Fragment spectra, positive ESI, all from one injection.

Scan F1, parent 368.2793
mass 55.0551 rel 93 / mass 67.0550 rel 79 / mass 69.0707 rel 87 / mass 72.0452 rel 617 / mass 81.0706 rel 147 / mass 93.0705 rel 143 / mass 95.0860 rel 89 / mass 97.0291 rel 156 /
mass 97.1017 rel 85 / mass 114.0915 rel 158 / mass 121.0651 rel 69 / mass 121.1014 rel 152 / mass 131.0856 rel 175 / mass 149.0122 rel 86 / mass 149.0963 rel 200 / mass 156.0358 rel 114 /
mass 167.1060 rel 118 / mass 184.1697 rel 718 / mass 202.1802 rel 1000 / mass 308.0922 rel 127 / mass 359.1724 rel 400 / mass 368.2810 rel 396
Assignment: Ion formula C21H38NO4+; adduct and structure open. Energy setting: 27.5.
Peaks:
- 55.0551 C4H7+
- 67.0550 C5H7+
- 69.0707 C5H9+
- 72.0452 C3H6NO+
- 81.0706 C6H9+
- 93.0705 C7H9+
- 95.0860 C7H11+
- 97.0291 C5H5O2+
- 97.1017 C7H13+
- 114.0915 C6H12NO+
- 121.0651 C8H9O+
- 121.1014 C9H13+
- 131.0856 C10H11+
- 149.0963 C10H13O+
- 167.1060 C10H15O2+
- 184.1697 C11H22NO+
- 202.1802 C11H24NO2+
- 368.2810 precursor

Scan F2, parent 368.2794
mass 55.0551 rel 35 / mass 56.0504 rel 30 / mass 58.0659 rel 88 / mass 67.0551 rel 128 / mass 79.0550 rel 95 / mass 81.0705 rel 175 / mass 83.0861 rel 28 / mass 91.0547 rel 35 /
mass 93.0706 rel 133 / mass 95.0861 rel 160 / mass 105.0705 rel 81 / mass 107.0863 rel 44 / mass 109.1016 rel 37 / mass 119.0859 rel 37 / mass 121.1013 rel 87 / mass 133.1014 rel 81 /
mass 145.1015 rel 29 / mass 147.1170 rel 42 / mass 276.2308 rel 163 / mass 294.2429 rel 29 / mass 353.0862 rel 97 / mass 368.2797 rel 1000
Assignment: Ion formula C21H38NO4+; adduct and structure open. Energy setting: 27.5.
Peaks:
- 55.0551 C4H7+
- 56.0504 C3H6N+
- 58.0659 C3H8N+
- 67.0551 C5H7+
- 79.0550 C6H7+
- 81.0705 C6H9+
- 83.0861 C6H11+
- 91.0547 C7H7+
- 93.0706 C7H9+
- 95.0861 C7H11+
- 105.0705 C8H9+
- 107.0863 C8H11+
- 109.1016 C8H13+
- 119.0859 C9H11+
- 121.1013 C9H13+
- 133.1014 C10H13+
- 145.1015 C11H13+
- 147.1170 C11H15+
- 294.2429 C18H32NO2+ loss of C3H6O2
- 368.2797 precursor

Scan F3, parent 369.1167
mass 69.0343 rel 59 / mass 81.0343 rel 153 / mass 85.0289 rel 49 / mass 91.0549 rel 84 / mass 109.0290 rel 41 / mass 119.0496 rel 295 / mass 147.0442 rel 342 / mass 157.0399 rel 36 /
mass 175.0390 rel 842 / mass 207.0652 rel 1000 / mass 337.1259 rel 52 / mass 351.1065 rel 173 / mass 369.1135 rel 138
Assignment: Ion formula C17H21O9+; adduct and structure open. Energy setting: 27.5.
Peaks:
- 69.0343 C4H5O+
- 81.0343 C5H5O+
- 85.0289 C4H5O2+
- 91.0549 C7H7+
- 109.0290 C6H5O2+
- 119.0496 C8H7O+
- 147.0442 C9H7O2+
- 175.0390 C10H7O3+
- 207.0652 C11H11O4+
- 351.1065 C17H19O8+ loss of H2O

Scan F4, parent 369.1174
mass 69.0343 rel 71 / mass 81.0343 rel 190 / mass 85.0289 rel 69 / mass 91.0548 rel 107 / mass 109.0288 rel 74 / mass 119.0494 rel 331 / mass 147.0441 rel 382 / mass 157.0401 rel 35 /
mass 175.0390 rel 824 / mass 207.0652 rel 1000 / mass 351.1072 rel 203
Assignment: Ion formula C17H21O9+; adduct and structure open. Energy setting: 27.5.
Peaks:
- 69.0343 C4H5O+
- 81.0343 C5H5O+
- 85.0289 C4H5O2+
- 91.0548 C7H7+
- 109.0288 C6H5O2+
- 119.0494 C8H7O+
- 147.0441 C9H7O2+
- 175.0390 C10H7O3+
- 207.0652 C11H11O4+
- 351.1072 C17H19O8+ loss of H2O

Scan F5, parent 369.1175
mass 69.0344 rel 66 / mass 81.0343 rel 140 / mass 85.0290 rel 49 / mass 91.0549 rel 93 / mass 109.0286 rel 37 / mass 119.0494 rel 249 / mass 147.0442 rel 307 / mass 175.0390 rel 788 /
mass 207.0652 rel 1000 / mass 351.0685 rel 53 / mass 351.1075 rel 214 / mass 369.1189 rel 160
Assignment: Ion formula C17H21O9+; adduct and structure open. Energy setting: 27.5.
Peaks:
- 69.0344 C4H5O+
- 81.0343 C5H5O+
- 85.0290 C4H5O2+
- 91.0549 C7H7+
- 119.0494 C8H7O+
- 147.0442 C9H7O2+
- 175.0390 C10H7O3+
- 207.0652 C11H11O4+
- 351.1075 C17H19O8+ loss of H2O
- 369.1189 precursor

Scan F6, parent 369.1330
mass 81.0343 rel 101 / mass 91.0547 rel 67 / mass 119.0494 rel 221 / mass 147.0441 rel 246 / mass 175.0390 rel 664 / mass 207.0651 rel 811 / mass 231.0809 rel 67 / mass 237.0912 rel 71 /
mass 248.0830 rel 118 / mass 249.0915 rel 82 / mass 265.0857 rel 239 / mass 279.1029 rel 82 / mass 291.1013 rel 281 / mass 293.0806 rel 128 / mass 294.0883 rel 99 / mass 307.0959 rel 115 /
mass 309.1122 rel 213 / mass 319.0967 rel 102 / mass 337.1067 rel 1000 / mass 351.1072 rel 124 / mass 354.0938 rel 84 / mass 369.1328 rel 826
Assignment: Ion formula C21H21O6+; adduct and structure open. Energy setting: 27.5.
Peaks:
- 81.0343 C5H5O+
- 91.0547 C7H7+
- 119.0494 C8H7O+
- 147.0441 C9H7O2+
- 175.0390 C10H7O3+
- 207.0651 C11H11O4+
- 231.0809 C17H11O+
- 237.0912 C16H13O2+
- 248.0830 C17H12O2+•
- 249.0915 C17H13O2+
- 265.0857 C17H13O3+
- 279.1029 C18H15O3+ loss of C3H6O3
- 291.1013 C19H15O3+ loss of C2H6O3
- 293.0806 C18H13O4+ loss of C3H8O2
- 307.0959 C19H15O4+ loss of C2H6O2
- 309.1122 C19H17O4+ loss of C2H4O2
- 319.0967 C20H15O4+ loss of CH6O2
- 337.1067 C20H17O5+ loss of CH4O
- 369.1328 precursor
Structure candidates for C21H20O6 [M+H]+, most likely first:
- COc1cc(C=CC(=O)CC(=O)C=Cc2ccc(O)cc2)cc(OC)c1O: 0.23
- not listed: 0.77

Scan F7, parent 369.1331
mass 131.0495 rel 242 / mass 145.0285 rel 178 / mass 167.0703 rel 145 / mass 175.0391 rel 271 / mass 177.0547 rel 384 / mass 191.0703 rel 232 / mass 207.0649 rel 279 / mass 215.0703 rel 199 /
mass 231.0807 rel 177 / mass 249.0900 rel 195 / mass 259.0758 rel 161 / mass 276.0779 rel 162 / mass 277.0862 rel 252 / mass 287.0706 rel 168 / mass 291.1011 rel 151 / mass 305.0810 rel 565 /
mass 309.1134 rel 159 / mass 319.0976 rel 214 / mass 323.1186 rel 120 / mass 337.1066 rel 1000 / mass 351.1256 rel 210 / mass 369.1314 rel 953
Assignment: Ion formula C21H21O6+; adduct and structure open. Energy setting: 27.5.
Peaks:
- 131.0495 C9H7O+
- 145.0285 C9H5O2+
- 167.0703 C9H11O3+
- 175.0391 C10H7O3+
- 177.0547 C10H9O3+
- 191.0703 C11H11O3+
- 207.0649 C11H11O4+
- 215.0703 C13H11O3+
- 231.0807 C17H11O+
- 259.0758 C18H11O2+
- 276.0779 C18H12O3+•
- 277.0862 C18H13O3+ loss of C3H8O3
- 287.0706 C19H11O3+ loss of C2H10O3
- 291.1011 C19H15O3+ loss of C2H6O3
- 305.0810 C19H13O4+ loss of C2H8O2
- 309.1134 C19H17O4+ loss of C2H4O2
- 319.0976 C20H15O4+ loss of CH6O2
- 337.1066 C20H17O5+ loss of CH4O
- 369.1314 precursor

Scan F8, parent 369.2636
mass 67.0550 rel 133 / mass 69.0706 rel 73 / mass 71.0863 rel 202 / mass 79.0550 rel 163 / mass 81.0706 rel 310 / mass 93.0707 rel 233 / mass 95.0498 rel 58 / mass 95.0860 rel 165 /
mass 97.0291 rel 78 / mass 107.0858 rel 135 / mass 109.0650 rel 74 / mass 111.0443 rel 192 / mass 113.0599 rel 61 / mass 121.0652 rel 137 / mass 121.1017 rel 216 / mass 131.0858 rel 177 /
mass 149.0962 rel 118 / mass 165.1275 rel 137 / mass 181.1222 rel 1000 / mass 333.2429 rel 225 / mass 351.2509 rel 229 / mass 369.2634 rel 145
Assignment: Ion formula C21H37O5+; adduct and structure open. Energy setting: 27.5.
Peaks:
- 67.0550 C5H7+
- 69.0706 C5H9+
- 71.0863 C5H11+
- 79.0550 C6H7+
- 81.0706 C6H9+
- 93.0707 C7H9+
- 95.0498 C6H7O+
- 95.0860 C7H11+
- 97.0291 C5H5O2+
- 107.0858 C8H11+
- 109.0650 C7H9O+
- 111.0443 C6H7O2+
- 113.0599 C6H9O2+
- 121.0652 C8H9O+
- 121.1017 C9H13+
- 131.0858 C10H11+
- 149.0962 C10H13O+
- 165.1275 C11H17O+
- 181.1222 C11H17O2+
- 333.2429 C21H33O3+ loss of 2 H2O
- 369.2634 precursor

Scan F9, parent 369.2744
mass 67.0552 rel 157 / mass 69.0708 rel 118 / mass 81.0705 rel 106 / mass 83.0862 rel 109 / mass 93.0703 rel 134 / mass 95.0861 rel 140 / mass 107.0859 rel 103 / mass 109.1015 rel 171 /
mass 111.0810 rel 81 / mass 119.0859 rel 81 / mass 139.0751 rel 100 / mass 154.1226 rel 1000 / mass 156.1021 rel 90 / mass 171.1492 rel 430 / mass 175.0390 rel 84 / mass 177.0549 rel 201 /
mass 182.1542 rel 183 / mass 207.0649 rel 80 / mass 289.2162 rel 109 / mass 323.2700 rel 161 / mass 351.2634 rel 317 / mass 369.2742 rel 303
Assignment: Ion C20H37N2O4+, likely [M+H]+ of C20H36N2O4; structure open. Energy setting: 27.5.
Peaks:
- 67.0552 C5H7+
- 69.0708 C5H9+
- 81.0705 C6H9+
- 83.0862 C6H11+
- 93.0703 C7H9+
- 95.0861 C7H11+
- 107.0859 C8H11+
- 109.1015 C8H13+
- 111.0810 C7H11O+
- 119.0859 C9H11+
- 139.0751 C8H11O2+
- 154.1226 C9H16NO+
- 156.1021 C8H14NO2+
- 171.1492 C9H19N2O+
- 175.0390 C10H7O3+
- 177.0549 C10H9O3+
- 182.1542 C11H20NO+
- 289.2162 C19H29O2+ loss of CH8N2O2
- 323.2700 C19H35N2O2+ loss of CH2O2
- 351.2634 C20H35N2O3+ loss of H2O
- 369.2742 precursor

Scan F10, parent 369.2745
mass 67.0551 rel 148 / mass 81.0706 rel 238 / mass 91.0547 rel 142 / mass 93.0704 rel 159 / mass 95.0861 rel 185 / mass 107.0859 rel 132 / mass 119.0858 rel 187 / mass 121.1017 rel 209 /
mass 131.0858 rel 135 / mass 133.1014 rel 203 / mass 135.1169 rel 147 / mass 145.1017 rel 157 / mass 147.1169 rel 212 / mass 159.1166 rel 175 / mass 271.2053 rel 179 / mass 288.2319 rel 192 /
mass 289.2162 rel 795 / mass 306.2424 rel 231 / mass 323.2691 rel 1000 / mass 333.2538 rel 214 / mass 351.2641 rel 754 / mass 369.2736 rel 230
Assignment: Ion formula C20H37N2O4+; adduct and structure open. Energy setting: 27.5.
Peaks:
- 67.0551 C5H7+
- 81.0706 C6H9+
- 91.0547 C7H7+
- 93.0704 C7H9+
- 95.0861 C7H11+
- 107.0859 C8H11+
- 119.0858 C9H11+
- 121.1017 C9H13+
- 131.0858 C10H11+
- 133.1014 C10H13+
- 135.1169 C10H15+
- 145.1017 C11H13+
- 147.1169 C11H15+
- 159.1166 C12H15+
- 271.2053 C19H27O+ loss of CH10N2O3
- 288.2319 C19H30NO+ loss of CH7NO3
- 289.2162 C19H29O2+ loss of CH8N2O2
- 306.2424 C19H32NO2+ loss of CH5NO2
- 323.2691 C19H35N2O2+ loss of CH2O2
- 333.2538 C20H33N2O2+ loss of 2 H2O
- 351.2641 C20H35N2O3+ loss of H2O
- 369.2736 precursor

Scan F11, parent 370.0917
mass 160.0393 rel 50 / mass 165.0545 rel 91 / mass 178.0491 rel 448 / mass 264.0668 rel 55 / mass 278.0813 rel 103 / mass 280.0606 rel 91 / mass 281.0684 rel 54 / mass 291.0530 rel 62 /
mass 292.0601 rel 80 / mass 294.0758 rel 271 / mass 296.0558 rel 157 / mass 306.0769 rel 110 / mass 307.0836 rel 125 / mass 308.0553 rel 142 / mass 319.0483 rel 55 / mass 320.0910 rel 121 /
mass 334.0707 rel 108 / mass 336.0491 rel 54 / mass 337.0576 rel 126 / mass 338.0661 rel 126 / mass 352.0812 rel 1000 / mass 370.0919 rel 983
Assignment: Ion C19H16NO7+, likely [M+H]+ of C19H15NO7; structure open. Energy setting: 27.5.
Peaks:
- 160.0393 C9H6NO2+
- 165.0545 C9H9O3+
- 178.0491 C9H8NO3+
- 264.0668 C16H10NO3+
- 278.0813 C17H12NO3+ loss of C2H4O4
- 280.0606 C16H10NO4+ loss of C3H6O3
- 292.0601 C17H10NO4+ loss of C2H6O3
- 294.0758 C17H12NO4+ loss of C2H4O3
- 296.0558 C16H10NO5+ loss of C3H6O2
- 306.0769 C18H12NO4+ loss of CH2O2 + H2O
- 307.0836 C18H13NO4+•
- 308.0553 C17H10NO5+ loss of C2H6O2
- 334.0707 C19H12NO5+ loss of 2 H2O
- 336.0491 C18H10NO6+ loss of CH6O
- 337.0576 C18H11NO6+•
- 338.0661 C18H12NO6+ loss of CH4O
- 352.0812 C19H14NO6+ loss of H2O
- 370.0919 precursor

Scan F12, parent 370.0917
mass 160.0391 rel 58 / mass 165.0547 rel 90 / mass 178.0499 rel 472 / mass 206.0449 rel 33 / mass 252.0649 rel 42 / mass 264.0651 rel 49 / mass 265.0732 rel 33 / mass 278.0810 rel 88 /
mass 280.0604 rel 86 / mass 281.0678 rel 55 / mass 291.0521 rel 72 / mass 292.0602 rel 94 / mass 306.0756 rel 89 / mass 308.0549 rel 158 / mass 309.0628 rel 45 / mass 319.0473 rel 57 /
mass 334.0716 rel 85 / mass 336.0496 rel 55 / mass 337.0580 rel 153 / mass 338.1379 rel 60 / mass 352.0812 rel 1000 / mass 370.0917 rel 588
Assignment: Ion C19H16NO7+, likely [M+H]+ of C19H15NO7; structure open. Energy setting: 27.5.
Peaks:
- 160.0391 C9H6NO2+
- 165.0547 C9H9O3+
- 178.0499 C9H8NO3+
- 252.0649 C15H10NO3+
- 264.0651 C16H10NO3+
- 278.0810 C17H12NO3+ loss of C2H4O4
- 280.0604 C16H10NO4+ loss of C3H6O3
- 292.0602 C17H10NO4+ loss of C2H6O3
- 306.0756 C18H12NO4+ loss of CH2O2 + H2O
- 308.0549 C17H10NO5+ loss of C2H6O2
- 334.0716 C19H12NO5+ loss of 2 H2O
- 336.0496 C18H10NO6+ loss of CH6O
- 337.0580 C18H11NO6+•
- 352.0812 C19H14NO6+ loss of H2O
- 370.0917 precursor

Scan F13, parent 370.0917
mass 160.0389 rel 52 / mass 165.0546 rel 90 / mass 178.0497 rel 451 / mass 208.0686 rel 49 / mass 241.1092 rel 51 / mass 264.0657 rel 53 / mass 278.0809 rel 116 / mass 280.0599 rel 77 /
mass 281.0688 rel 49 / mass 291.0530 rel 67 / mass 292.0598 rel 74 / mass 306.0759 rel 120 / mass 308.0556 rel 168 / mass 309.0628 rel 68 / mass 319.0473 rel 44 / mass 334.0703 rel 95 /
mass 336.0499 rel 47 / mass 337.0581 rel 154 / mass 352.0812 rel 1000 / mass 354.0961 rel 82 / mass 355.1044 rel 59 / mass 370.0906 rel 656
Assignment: Ion C19H16NO7+, likely [M+H]+ of C19H15NO7; structure open. Energy setting: 27.5.
Peaks:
- 160.0389 C9H6NO2+
- 165.0546 C9H9O3+
- 178.0497 C9H8NO3+
- 264.0657 C16H10NO3+
- 278.0809 C17H12NO3+ loss of C2H4O4
- 280.0599 C16H10NO4+ loss of C3H6O3
- 292.0598 C17H10NO4+ loss of C2H6O3
- 306.0759 C18H12NO4+ loss of CH2O2 + H2O
- 308.0556 C17H10NO5+ loss of C2H6O2
- 334.0703 C19H12NO5+ loss of 2 H2O
- 336.0499 C18H10NO6+ loss of CH6O
- 337.0581 C18H11NO6+•
- 352.0812 C19H14NO6+ loss of H2O
- 370.0906 precursor

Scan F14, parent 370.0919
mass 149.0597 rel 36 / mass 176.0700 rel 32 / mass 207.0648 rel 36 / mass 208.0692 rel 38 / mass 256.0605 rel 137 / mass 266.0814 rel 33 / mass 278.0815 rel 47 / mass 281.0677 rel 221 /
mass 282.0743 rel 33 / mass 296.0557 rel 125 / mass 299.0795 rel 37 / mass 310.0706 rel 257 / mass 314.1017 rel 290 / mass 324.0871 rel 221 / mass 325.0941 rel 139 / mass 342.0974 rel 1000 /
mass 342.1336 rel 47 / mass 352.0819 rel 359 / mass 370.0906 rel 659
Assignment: Ion C19H16NO7+, likely [M+H]+ of C19H15NO7; structure open. Energy setting: 27.5.
Peaks:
- 256.0605 C14H10NO4+
- 278.0815 C17H12NO3+ loss of C2H4O4
- 281.0677 C16H11NO4+•
- 296.0557 C16H10NO5+ loss of C3H6O2
- 310.0706 C17H12NO5+ loss of C2H4O2
- 314.1017 C17H16NO5+ loss of C2O2
- 324.0871 C18H14NO5+ loss of CH2O2
- 325.0941 C18H15NO5+•
- 342.0974 C18H16NO6+ loss of CO
- 352.0819 C19H14NO6+ loss of H2O
- 370.0906 precursor
Structure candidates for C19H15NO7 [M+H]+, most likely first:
- COc1cc(C=C2CC(=O)N(c3ccc4c(c3)OCO4)C2=O)cc(O)c1O: 0.12
- COC1=CC(N2c3cc4c(cc3CC3COC(=O)C32)OCO4)=CC(=O)C1=O: 0.05
- COc1ccc2c(c1O)C(=O)N1CCc3cc4c(cc3C1(O)C2=O)OCO4 (in silico): 0.04
- not listed: 0.79

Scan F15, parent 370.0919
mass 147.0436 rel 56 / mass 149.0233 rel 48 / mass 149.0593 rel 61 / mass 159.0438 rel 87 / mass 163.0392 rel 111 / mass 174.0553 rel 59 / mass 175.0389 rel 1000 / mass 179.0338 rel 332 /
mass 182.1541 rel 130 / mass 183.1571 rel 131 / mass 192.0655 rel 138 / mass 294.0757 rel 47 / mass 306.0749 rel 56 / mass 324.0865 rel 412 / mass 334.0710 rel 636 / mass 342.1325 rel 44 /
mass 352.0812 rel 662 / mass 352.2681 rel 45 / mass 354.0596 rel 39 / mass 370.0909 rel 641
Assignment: Ion C19H16NO7+, likely [M+H]+ of C19H15NO7; structure open. Energy setting: 27.5.
Peaks:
- 147.0436 C9H7O2+
- 149.0233 C8H5O3+
- 149.0593 C9H9O2+
- 159.0438 C10H7O2+
- 163.0392 C9H7O3+
- 174.0553 C10H8NO2+
- 175.0389 C10H7O3+
- 179.0338 C9H7O4+
- 192.0655 C10H10NO3+
- 294.0757 C17H12NO4+ loss of C2H4O3
- 324.0865 C18H14NO5+ loss of CH2O2
- 334.0710 C19H12NO5+ loss of 2 H2O
- 352.0812 C19H14NO6+ loss of H2O
- 370.0909 precursor

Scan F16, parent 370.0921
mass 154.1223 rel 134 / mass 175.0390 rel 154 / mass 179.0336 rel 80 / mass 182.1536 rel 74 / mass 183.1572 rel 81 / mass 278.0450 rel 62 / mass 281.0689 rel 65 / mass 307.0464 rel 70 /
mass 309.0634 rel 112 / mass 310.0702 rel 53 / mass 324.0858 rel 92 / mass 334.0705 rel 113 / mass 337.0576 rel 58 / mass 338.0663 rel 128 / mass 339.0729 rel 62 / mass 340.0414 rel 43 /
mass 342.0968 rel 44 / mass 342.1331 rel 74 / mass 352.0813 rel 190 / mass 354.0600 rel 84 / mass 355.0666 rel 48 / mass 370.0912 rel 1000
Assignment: Tentative composition C19H16NO7+. Energy setting: 27.5.
Peaks:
- 175.0390 C10H7O3+
- 179.0336 C9H7O4+
- 281.0689 C16H11NO4+•
- 307.0464 C17H9NO5+•
- 309.0634 C17H11NO5+•
- 310.0702 C17H12NO5+ loss of C2H4O2
- 324.0858 C18H14NO5+ loss of CH2O2
- 334.0705 C19H12NO5+ loss of 2 H2O
- 337.0576 C18H11NO6+•
- 338.0663 C18H12NO6+ loss of CH4O
- 339.0729 C18H13NO6+•
- 342.0968 C18H16NO6+ loss of CO
- 352.0813 C19H14NO6+ loss of H2O
- 354.0600 C18H12NO7+ loss of CH4
- 370.0912 precursor

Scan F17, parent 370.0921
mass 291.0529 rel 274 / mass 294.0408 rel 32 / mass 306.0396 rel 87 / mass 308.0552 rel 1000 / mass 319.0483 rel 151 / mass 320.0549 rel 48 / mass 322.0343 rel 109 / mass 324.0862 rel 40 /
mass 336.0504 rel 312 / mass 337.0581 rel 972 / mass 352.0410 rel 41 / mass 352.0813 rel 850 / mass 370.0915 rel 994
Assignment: Tentative composition C19H16NO7+. Energy setting: 27.5.
Peaks:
- 291.0529 C17H9NO4+•
- 308.0552 C17H10NO5+ loss of C2H6O2
- 320.0549 C18H10NO5+ loss of CH6O2
- 324.0862 C18H14NO5+ loss of CH2O2
- 336.0504 C18H10NO6+ loss of CH6O
- 337.0581 C18H11NO6+•
- 352.0813 C19H14NO6+ loss of H2O
- 370.0915 precursor

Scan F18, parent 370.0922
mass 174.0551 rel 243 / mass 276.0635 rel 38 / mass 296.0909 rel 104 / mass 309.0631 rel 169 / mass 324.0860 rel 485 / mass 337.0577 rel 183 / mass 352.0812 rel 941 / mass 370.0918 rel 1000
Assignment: Ion C19H16NO7+, likely [M+H]+ of C19H15NO7; structure open. Energy setting: 27.5.
Peaks:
- 174.0551 C10H8NO2+
- 296.0909 C17H14NO4+ loss of C2H2O3
- 309.0631 C17H11NO5+•
- 324.0860 C18H14NO5+ loss of CH2O2
- 337.0577 C18H11NO6+•
- 352.0812 C19H14NO6+ loss of H2O
- 370.0918 precursor

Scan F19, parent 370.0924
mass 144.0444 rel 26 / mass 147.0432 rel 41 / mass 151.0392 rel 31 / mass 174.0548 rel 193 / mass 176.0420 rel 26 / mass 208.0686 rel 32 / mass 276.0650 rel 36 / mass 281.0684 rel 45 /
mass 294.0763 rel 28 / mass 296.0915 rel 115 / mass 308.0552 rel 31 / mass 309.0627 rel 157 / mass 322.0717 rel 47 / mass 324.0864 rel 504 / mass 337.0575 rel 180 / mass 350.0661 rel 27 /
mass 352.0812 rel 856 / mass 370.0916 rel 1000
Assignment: Ion C19H16NO7+, likely [M+H]+ of C19H15NO7; structure open. Energy setting: 27.5.
Peaks:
- 147.0432 C9H7O2+
- 174.0548 C10H8NO2+
- 276.0650 C17H10NO3+ loss of C2H6O4
- 296.0915 C17H14NO4+ loss of C2H2O3
- 309.0627 C17H11NO5+•
- 322.0717 C18H12NO5+ loss of CH4O2
- 324.0864 C18H14NO5+ loss of CH2O2
- 337.0575 C18H11NO6+•
- 352.0812 C19H14NO6+ loss of H2O
- 370.0916 precursor

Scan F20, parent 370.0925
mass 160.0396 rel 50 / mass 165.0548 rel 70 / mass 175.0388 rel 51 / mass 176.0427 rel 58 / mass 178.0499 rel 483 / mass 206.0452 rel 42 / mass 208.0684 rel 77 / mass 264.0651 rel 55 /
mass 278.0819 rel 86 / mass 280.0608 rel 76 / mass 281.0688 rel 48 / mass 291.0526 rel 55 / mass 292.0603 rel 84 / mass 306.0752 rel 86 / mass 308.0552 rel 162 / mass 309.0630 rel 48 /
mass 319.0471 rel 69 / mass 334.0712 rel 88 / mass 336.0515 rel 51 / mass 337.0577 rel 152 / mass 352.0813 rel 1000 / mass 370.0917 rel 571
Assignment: Ion C19H16NO7+, likely [M+H]+ of C19H15NO7; structure open. Energy setting: 27.5.
Peaks:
- 160.0396 C9H6NO2+
- 165.0548 C9H9O3+
- 175.0388 C10H7O3+
- 178.0499 C9H8NO3+
- 206.0452 C10H8NO4+
- 264.0651 C16H10NO3+
- 278.0819 C17H12NO3+ loss of C2H4O4
- 280.0608 C16H10NO4+ loss of C3H6O3
- 292.0603 C17H10NO4+ loss of C2H6O3
- 306.0752 C18H12NO4+ loss of CH2O2 + H2O
- 308.0552 C17H10NO5+ loss of C2H6O2
- 334.0712 C19H12NO5+ loss of 2 H2O
- 336.0515 C18H10NO6+ loss of CH6O
- 337.0577 C18H11NO6+•
- 352.0813 C19H14NO6+ loss of H2O
- 370.0917 precursor

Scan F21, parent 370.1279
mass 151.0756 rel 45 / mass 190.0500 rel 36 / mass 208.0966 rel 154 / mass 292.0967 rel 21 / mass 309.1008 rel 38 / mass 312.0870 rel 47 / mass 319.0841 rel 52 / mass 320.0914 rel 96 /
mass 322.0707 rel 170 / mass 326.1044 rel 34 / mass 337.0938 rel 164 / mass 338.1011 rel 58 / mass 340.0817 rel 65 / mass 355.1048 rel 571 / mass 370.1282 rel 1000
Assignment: Ion C20H20NO6+, likely [M+H]+ of C20H19NO6; structure open. Energy setting: 27.5.
Peaks:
- 151.0756 C9H11O2+
- 190.0500 C10H8NO3+
- 208.0966 C11H14NO3+
- 312.0870 C17H14NO5+ loss of C3H6O
- 320.0914 C19H14NO4+ loss of CH6O2
- 322.0707 C18H12NO5+ loss of C2H8O
- 337.0938 C19H15NO5+•
- 338.1011 C19H16NO5+ loss of CH4O
- 340.0817 C18H14NO6+ loss of C2H6
- 355.1048 C19H17NO6+•
- 370.1282 precursor

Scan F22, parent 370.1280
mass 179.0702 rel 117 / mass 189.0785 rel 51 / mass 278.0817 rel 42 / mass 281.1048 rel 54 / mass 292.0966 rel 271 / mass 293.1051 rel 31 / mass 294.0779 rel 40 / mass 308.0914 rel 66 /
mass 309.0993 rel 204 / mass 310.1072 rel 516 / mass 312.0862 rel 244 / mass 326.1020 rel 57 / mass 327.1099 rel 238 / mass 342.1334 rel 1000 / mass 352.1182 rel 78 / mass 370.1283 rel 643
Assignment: Ion C20H20NO6+, likely [M+H]+ of C20H19NO6; structure open. Energy setting: 27.5.
Peaks:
- 179.0702 C10H11O3+
- 278.0817 C17H12NO3+ loss of C3H8O3
- 292.0966 C18H14NO3+ loss of C2H6O3
- 308.0914 C18H14NO4+ loss of C2H6O2
- 309.0993 C18H15NO4+•
- 310.1072 C18H16NO4+ loss of C2H4O2
- 312.0862 C17H14NO5+ loss of C3H6O
- 326.1020 C18H16NO5+ loss of C2H4O
- 327.1099 C18H17NO5+•
- 342.1334 C19H20NO5+ loss of CO
- 352.1182 C20H18NO5+ loss of H2O
- 370.1283 precursor
Structure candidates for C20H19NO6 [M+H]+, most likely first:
- COc1ccc(C=C2c3cc4c(cc3CCN2C=O)OCO4)c(O)c1OC: 0.08
- COc1c(O)ccc(-c2ccc3cc(O)c(O)cc3c2N(C)C=O)c1OC (in silico): 0.04
- not listed: 0.88

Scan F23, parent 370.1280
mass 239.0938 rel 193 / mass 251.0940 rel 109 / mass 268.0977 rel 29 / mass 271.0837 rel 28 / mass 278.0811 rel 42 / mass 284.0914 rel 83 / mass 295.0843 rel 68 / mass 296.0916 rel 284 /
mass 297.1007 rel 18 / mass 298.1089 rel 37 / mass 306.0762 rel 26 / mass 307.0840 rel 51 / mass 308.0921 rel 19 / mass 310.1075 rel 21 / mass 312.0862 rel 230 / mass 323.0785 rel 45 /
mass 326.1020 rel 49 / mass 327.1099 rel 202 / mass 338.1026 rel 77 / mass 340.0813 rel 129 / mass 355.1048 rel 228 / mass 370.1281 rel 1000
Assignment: Ion formula C20H20NO6+; adduct and structure open. Energy setting: 27.5.
Peaks:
- 239.0938 C15H13NO2+•
- 251.0940 C16H13NO2+•
- 268.0977 C16H14NO3+
- 278.0811 C17H12NO3+ loss of C3H8O3
- 284.0914 C16H14NO4+ loss of C4H6O2
- 295.0843 C17H13NO4+•
- 296.0916 C17H14NO4+ loss of C3H6O2
- 298.1089 C17H16NO4+ loss of C3H4O2
- 306.0762 C18H12NO4+ loss of C2H8O2
- 307.0840 C18H13NO4+•
- 308.0921 C18H14NO4+ loss of C2H6O2
- 310.1075 C18H16NO4+ loss of C2H4O2
- 312.0862 C17H14NO5+ loss of C3H6O
- 323.0785 C18H13NO5+•
- 326.1020 C18H16NO5+ loss of C2H4O
- 327.1099 C18H17NO5+•
- 338.1026 C19H16NO5+ loss of CH4O
- 340.0813 C18H14NO6+ loss of C2H6
- 355.1048 C19H17NO6+•
- 370.1281 precursor

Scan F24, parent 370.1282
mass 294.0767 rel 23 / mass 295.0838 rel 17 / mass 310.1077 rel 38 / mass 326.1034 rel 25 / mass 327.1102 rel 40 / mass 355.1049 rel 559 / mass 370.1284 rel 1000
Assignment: Ion C20H20NO6+, likely [M+H]+ of C20H19NO6; structure open. Energy setting: 27.5.
Peaks:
- 294.0767 C17H12NO4+ loss of C3H8O2
- 310.1077 C18H16NO4+ loss of C2H4O2
- 326.1034 C18H16NO5+ loss of C2H4O
- 355.1049 C19H17NO6+•
- 370.1284 precursor

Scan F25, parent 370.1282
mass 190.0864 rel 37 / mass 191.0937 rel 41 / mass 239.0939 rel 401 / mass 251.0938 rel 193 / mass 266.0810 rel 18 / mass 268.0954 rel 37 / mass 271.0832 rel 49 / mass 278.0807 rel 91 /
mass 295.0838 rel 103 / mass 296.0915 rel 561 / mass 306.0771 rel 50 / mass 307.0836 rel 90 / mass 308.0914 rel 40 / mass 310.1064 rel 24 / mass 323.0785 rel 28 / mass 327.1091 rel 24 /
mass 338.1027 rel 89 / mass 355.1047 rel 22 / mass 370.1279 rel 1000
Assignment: Ion formula C20H20NO6+; adduct and structure open. Energy setting: 27.5.
Peaks:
- 190.0864 C11H12NO2+
- 239.0939 C15H13NO2+•
- 251.0938 C16H13NO2+•
- 278.0807 C17H12NO3+ loss of C3H8O3
- 295.0838 C17H13NO4+•
- 296.0915 C17H14NO4+ loss of C3H6O2
- 306.0771 C18H12NO4+ loss of C2H8O2
- 307.0836 C18H13NO4+•
- 308.0914 C18H14NO4+ loss of C2H6O2
- 310.1064 C18H16NO4+ loss of C2H4O2
- 338.1027 C19H16NO5+ loss of CH4O
- 370.1279 precursor

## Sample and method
Species named by the depositors: Coptis chinensis
Acquired on: Q Exactive
Data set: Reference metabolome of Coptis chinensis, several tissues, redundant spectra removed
